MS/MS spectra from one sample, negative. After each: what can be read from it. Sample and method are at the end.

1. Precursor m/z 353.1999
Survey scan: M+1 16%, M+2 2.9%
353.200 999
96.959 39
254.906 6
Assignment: Ion formula C16H33O6S-; adduct and structure open. This ion alone may not settle the call. Confidence 0.97. Retention time: 0.4 min. Energy setting: 30.
Assigned peaks: 96.959 HO4S-; 353.200 precursor

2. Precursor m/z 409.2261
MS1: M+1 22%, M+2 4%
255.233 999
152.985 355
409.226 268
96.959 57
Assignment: Ion formula C19H37O7S-; adduct and structure open. Confidence 0.99. Retention time: 0.4 min. Energy setting: 30.
Assigned peaks: 96.959 HO4S-; 152.985 C3H5O5S-; 255.233 C16H31O2-; 409.226 precursor

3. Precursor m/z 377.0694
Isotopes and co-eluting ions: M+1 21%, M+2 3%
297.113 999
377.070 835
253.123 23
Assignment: Ion C18H17O7S-, likely [M-H]- of C18H18O7S; structure open. Confidence 0.96. Retention time: 0.5 min. Energy setting: 30.
Assigned peaks: 297.113 C18H17O4-; 377.070 precursor

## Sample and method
Species: Mus musculus
Mass spectrometer: Thermo Q Exactive HF-X Orbitrap
Preparation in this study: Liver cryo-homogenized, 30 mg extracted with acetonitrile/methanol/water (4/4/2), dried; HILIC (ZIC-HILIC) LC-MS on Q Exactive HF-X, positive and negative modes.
Genotype: wild type
Method: HILIC negative mode
Extract: acetonitrile/methanol/water 4/4/2
Treatment: fed (control)
Material: Liver
Data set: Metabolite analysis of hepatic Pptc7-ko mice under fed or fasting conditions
